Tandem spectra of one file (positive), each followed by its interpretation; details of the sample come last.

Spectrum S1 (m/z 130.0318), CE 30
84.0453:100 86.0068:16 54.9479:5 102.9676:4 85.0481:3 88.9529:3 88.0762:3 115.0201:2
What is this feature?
Ion formula C5H8NOS+; adduct and structure open. Possibly formed in the source. Confidence 1.00. Observed at 1162 s.
Peaks: m/z 86.0068 C3H4NS+ (loss of C2H4O); m/z 84.0453 C4H6NO+ (loss of CH2S)

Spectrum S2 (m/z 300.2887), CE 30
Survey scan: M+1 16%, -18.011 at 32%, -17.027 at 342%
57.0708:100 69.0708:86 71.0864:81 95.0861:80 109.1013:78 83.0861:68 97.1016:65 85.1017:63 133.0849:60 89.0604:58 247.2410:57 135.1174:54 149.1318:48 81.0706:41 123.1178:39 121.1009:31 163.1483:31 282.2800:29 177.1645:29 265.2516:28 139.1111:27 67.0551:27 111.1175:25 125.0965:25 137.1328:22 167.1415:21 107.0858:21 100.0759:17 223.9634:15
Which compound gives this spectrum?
Ion formula C18H38NO2+; adduct and structure open. Confidence 1.00. Observed at 1103 s.
Possible structures for C18H37NO2 [M+H]+ (probability): 6-hydroxyoctadecanamide, CCCCCCCCCCCCC(O)CCCCC(N)=O 5%; 7-hydroxyoctadecanamide, CCCCCCCCCCCC(O)CCCCCC(N)=O 4%; 3-hydroxyoctadecanamide, CCCCCCCCCCCCCCCC(O)CC(N)=O (in silico) 4%; 4-hydroxyoctadecanamide, CCCCCCCCCCCCCCC(O)CCC(N)=O 3%; none of these 84%
Peaks: m/z 282.2800 C18H36NO+ (loss of H2O); m/z 163.1483 C12H19+; m/z 137.1328 C10H17+; m/z 135.1174 C10H15+; m/z 125.0965 C8H13O+; m/z 123.1178 C9H15+; m/z 121.1009 C9H13+; m/z 111.1175 C8H15+; m/z 109.1013 C8H13+; m/z 107.0858 C8H11+; m/z 100.0759 C5H10NO+; m/z 97.1016 C7H13+; m/z 95.0861 C7H11+; m/z 85.1017 C6H13+; m/z 83.0861 C6H11+; m/z 81.0706 C6H9+; m/z 71.0864 C5H11+; m/z 69.0708 C5H9+; m/z 67.0551 C5H7+; m/z 57.0708 C4H9+

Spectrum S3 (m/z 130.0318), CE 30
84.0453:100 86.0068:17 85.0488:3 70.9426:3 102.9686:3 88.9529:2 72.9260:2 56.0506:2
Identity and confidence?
Ion formula C5H8NOS+; adduct and structure open. Confidence 1.00. Observed at 1197 s.
Peaks: m/z 86.0068 C3H4NS+ (loss of C2H4O); m/z 84.0453 C4H6NO+ (loss of CH2S)

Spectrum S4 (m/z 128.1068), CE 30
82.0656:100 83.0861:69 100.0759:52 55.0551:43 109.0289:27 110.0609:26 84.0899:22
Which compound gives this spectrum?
Ion formula C7H14NO+; adduct and structure open. Confidence 1.00. Observed at 1460 s.
Possible structures for C7H13NO [M+H]+ (probability): N-Cyclohexylformamide, O=CNC1CCCCC1 21%; none of these 79%
Peaks: m/z 100.0759 C5H10NO+ (loss of C2H4); m/z 83.0861 C6H11+ (loss of CH3NO); m/z 82.0656 C5H8N+ (loss of C2H6O); m/z 55.0551 C4H7+ (loss of C3H7NO)

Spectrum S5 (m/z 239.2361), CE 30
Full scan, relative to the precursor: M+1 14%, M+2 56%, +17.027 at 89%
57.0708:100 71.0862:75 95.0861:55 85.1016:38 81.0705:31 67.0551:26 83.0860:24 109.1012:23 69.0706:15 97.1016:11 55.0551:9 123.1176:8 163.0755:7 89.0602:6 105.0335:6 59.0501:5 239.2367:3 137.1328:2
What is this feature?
Ion formula C16H31O+; adduct and structure open. Confidence 1.00. Observed at 1083 s.
Peaks: m/z 239.2367 C16H31O+ (precursor); m/z 123.1176 C9H15+; m/z 109.1012 C8H13+; m/z 97.1016 C7H13+; m/z 95.0861 C7H11+; m/z 85.1016 C6H13+; m/z 83.0860 C6H11+; m/z 81.0705 C6H9+; m/z 71.0862 C5H11+; m/z 69.0706 C5H9+; m/z 67.0551 C5H7+; m/z 59.0501 C3H7O+; m/z 57.0708 C4H9+; m/z 55.0551 C4H7+

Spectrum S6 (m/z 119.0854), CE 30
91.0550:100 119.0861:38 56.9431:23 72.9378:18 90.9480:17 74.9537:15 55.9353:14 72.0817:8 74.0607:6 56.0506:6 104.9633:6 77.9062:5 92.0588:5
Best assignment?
Ion formula C9H11+; adduct and structure open. Possibly formed in the source. Confidence 0.98. Observed at 1540 s.
Peaks: m/z 119.0861 C9H11+ (precursor); m/z 91.0550 C7H7+ (loss of C2H4)

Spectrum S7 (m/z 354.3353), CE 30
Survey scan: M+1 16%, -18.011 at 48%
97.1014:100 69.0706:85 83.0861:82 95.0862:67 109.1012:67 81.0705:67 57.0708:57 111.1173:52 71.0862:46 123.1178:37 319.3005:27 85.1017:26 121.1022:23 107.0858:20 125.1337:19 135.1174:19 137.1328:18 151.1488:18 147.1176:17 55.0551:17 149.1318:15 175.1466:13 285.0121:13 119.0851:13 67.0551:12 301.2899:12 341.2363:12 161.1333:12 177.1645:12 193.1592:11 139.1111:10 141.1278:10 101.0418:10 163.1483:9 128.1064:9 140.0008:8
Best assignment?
Ion formula C22H44NO2+; adduct and structure open. Confidence 1.00. Observed at 1090 s.
Peaks: m/z 319.3005 C22H39O+ (loss of H2O + NH3); m/z 301.2899 C22H37+ (loss of 2 H2O + NH3); m/z 193.1592 C13H21O+; m/z 177.1645 C13H21+; m/z 163.1483 C12H19+; m/z 161.1333 C12H17+; m/z 151.1488 C11H19+; m/z 147.1176 C11H15+; m/z 141.1278 C9H17O+; m/z 137.1328 C10H17+; m/z 135.1174 C10H15+; m/z 125.1337 C9H17+; m/z 123.1178 C9H15+; m/z 121.1022 C9H13+; m/z 119.0851 C9H11+; m/z 111.1173 C8H15+; m/z 109.1012 C8H13+; m/z 107.0858 C8H11+; m/z 97.1014 C7H13+; m/z 95.0862 C7H11+; m/z 85.1017 C6H13+; m/z 83.0861 C6H11+; m/z 81.0705 C6H9+; m/z 71.0862 C5H11+; m/z 69.0706 C5H9+; m/z 67.0551 C5H7+; m/z 57.0708 C4H9+; m/z 55.0551 C4H7+

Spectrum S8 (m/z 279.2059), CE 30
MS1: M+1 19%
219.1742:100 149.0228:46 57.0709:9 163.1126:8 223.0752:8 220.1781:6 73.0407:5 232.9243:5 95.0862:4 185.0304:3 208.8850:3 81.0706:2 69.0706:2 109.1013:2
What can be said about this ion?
Likely formula C16H26N2O2 ([M+H]+, ion C16H27N2O2+). Confidence 0.97. Observed at 1091 s.
Possible structures for C16H26N2O2 [M+H]+ (probability): (3,5-ditert-butyl-4-hydroxyphenyl)methylurea, CC(C)(C)c1cc(CNC(N)=O)cc(C(C)(C)C)c1O 26%; CN(Cc1cc(C(C)(C)C)c(O)c(C(C)(C)C)c1)N=O (in silico) 12%; none of these 62%
Peaks: m/z 219.1742 C15H23O+ (loss of CH4N2O); m/z 163.1126 C11H15O+; m/z 73.0407 C2H5N2O+; m/z 57.0709 C4H9+

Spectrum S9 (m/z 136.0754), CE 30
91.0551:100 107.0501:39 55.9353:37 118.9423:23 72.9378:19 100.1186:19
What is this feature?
Ion formula C8H10NO+; adduct and structure open. Confidence 0.99. Observed at 1671 s.
Peaks: m/z 107.0501 C7H7O+ (loss of CH3N); m/z 91.0551 C7H7+ (loss of CH3NO)

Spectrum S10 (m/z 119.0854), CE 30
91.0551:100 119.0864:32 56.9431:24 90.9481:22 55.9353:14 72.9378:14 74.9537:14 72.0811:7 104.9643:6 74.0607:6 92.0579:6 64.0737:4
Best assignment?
Ion formula C9H11+; adduct and structure open. Possibly formed in the source. Confidence 0.98. Observed at 1628 s.
Peaks: m/z 119.0864 C9H11+ (precursor); m/z 91.0551 C7H7+ (loss of C2H4)

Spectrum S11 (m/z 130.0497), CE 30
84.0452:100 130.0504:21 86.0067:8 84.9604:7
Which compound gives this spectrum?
Ion formula C5H8NO3+; adduct and structure open. Confidence 0.99. Observed at 1303 s.
Possible structures (probability): glutamic acid, NC(CCC(=O)O)C(=O)O as [M+H-H2O]+ 30%; Pyroglutamic acid, O=C1CCC(C(=O)O)N1 as [M+H]+ 18%; 4-hydroxy-2,3-dihydro-1H-pyrrole-2-carboxylic acid, O=C(O)C1CC(O)=CN1 as [M+H]+ 6%; 1-formylazetidine-2-carboxylic acid, O=CN1CCC1C(=O)O as [M+H]+ 3%; none of these 43%
Peaks: m/z 130.0504 C5H8NO3+ (precursor); m/z 84.0452 C4H6NO+ (loss of CH2O2)

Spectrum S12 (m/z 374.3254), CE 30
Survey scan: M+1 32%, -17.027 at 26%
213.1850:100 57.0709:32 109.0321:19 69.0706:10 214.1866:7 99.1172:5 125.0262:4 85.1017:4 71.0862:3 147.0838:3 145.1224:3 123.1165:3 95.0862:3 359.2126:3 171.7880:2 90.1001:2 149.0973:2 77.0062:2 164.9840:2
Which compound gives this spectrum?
Likely formula C21H40O4 ([M+NH4]+, ion C21H44NO4+). Confidence 0.99. Observed at 1113 s.
Possible structures for C21H40O4 [M+NH4]+ (probability): CCCCC(CC)C(=O)OCC(C)(C)COC(=O)C(CC)CCCC 24%; 1-(2-ethylhexanoyloxy)pentyl 2-ethylhexanoate, CCCCC(OC(=O)C(CC)CCCC)OC(=O)C(CC)CCCC 5%; CCCC(CCC)C(=O)OCC(C)(C)COC(=O)C(CCC)CCC (in silico) 3%; none of these 68%
Peaks: m/z 213.1850 C13H25O2+; m/z 99.1172 C7H15+; m/z 69.0706 C5H9+; m/z 57.0709 C4H9+

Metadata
Sample origin: Homo sapiens
Instrument: Agilent 6545 QTOF
Material: breast cancer cells
Strain: MDA-MB-231
Genotype: KDM2B knockdown (shKDM2B)
Extract: 80% methanol
This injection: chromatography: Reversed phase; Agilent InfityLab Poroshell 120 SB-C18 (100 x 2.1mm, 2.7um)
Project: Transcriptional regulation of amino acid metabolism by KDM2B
